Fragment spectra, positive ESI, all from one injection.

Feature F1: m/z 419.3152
149.0235 [100] C8H5O3+;
71.0856 [41] C5H11+;
85.1012 [27] C6H13+;
57.0702 [16] C4H9+;
167.0338 [8] C8H7O4+;
127.1481 [5] C9H19+
Precursor ion composition C26H43O4+; no structure assigned. RT = 1594 s

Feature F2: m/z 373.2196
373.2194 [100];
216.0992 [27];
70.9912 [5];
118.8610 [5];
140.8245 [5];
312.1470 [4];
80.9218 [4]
No confident match or formula. RT = 1603 s

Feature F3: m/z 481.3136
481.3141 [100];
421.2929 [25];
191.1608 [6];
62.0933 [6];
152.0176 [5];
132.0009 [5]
No annotation. RT = 1610 s

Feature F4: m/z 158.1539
158.1541 [100] C9H20NO+ precursor;
102.0916 [15] C5H12NO+ (C4H8 lost);
52.0186 [3];
57.0702 [3] C4H9+;
98.8708 [3];
70.1029 [2]
Likely formula C9H19NO ([M+H]+, ion C9H20NO+). Estimated probability 0.92. RT = 1614 s.
Structure candidates for C9H19NO [M+H]+, most likely first: N,N-dibutylformamide, CCCCN(C=O)CCCC: 0.40 | N-tert-butyl-2,2-dimethylpropanamide, CC(C)(C)NC(=O)C(C)(C)C: 0.03 | something else: 0.57

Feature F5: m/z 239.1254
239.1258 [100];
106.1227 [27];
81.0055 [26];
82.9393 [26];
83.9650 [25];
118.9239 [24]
Not annotated. RT = 1616 s

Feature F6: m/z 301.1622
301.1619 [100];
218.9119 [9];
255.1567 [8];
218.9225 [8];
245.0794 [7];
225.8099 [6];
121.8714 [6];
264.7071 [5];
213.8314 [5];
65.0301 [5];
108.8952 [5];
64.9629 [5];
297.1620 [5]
No annotation. RT = 1617 s

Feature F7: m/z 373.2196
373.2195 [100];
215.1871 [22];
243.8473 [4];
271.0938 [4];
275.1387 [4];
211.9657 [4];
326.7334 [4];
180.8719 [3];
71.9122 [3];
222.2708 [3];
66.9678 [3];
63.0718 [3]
No annotation. RT = 1625 s

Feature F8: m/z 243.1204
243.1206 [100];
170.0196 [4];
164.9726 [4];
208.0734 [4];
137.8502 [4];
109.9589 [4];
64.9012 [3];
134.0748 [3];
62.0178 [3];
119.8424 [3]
No confident match or formula. RT = 1626 s

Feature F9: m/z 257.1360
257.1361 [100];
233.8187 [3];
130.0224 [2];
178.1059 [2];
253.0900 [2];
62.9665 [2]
No annotation. RT = 1628 s

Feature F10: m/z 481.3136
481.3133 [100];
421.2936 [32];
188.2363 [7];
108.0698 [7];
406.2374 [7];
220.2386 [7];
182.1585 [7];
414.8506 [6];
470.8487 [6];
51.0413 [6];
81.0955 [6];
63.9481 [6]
Unknown. RT = 1631 s

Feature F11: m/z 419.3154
149.0235 [100] C8H5O3+;
71.0856 [34] C5H11+;
85.1013 [22] C6H13+;
57.0702 [9] C4H9+;
127.1484 [5] C9H19+;
167.0343 [5] C8H7O4+
Formula only (level 4): ion C26H43O4+; adduct uncertain. RT = 1635 s

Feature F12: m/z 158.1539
158.1541 [100] C9H20NO+ precursor;
102.0914 [14] C5H12NO+ (C4H8 lost);
99.0051 [3];
154.0704 [3]
Likely formula C9H19NO ([M+H]+, ion C9H20NO+). Estimated probability 0.92. RT = 1635 s

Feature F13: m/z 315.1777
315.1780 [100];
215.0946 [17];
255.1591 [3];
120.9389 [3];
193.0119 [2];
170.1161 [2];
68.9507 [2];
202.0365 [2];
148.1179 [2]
No confident match or formula. RT = 1645 s

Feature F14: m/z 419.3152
149.0235 [100] C8H5O3+;
71.0856 [33] C5H11+;
85.1012 [24] C6H13+;
57.0702 [11] C4H9+;
217.1417 [6];
167.0339 [6] C8H7O4+
Precursor ion composition C26H43O4+; no structure assigned. RT = 1655 s

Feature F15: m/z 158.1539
158.1540 [100] C9H20NO+ precursor;
102.0913 [18] C5H12NO+ (C4H8 lost);
62.0151 [4];
57.0702 [4] C4H9+;
52.0335 [4]
Likely formula C9H19NO ([M+H]+, ion C9H20NO+). Estimated probability 0.92. RT = 1657 s.
Structure candidates for C9H19NO [M+H]+, most likely first: N,N-dibutylformamide, CCCCN(C=O)CCCC: 0.14 | N-tert-butyl-2,2-dimethylpropanamide, CC(C)(C)NC(=O)C(C)(C)C: 0.04 | something else: 0.82

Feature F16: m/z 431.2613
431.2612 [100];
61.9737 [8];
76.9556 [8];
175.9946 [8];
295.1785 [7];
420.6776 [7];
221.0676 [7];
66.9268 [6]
No annotation. RT = 1657 s

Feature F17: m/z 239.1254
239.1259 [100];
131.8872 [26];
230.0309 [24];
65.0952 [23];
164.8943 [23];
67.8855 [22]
Unknown. RT = 1662 s

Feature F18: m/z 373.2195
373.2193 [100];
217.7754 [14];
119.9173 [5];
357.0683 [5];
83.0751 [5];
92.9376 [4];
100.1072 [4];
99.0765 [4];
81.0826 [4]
Unknown. RT = 1668 s

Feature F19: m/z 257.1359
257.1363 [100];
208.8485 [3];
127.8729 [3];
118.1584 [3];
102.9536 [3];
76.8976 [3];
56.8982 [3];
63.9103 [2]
Unknown. RT = 1671 s

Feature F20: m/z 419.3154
149.0235 [100] C8H5O3+;
71.0856 [40] C5H11+;
85.1012 [24] C6H13+;
57.0702 [12] C4H9+;
217.1316 [7];
167.0342 [6] C8H7O4+
Formula only (level 4): ion C26H43O4+; adduct uncertain. RT = 1676 s

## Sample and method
Method: laboratory 24
Run type: blank
Data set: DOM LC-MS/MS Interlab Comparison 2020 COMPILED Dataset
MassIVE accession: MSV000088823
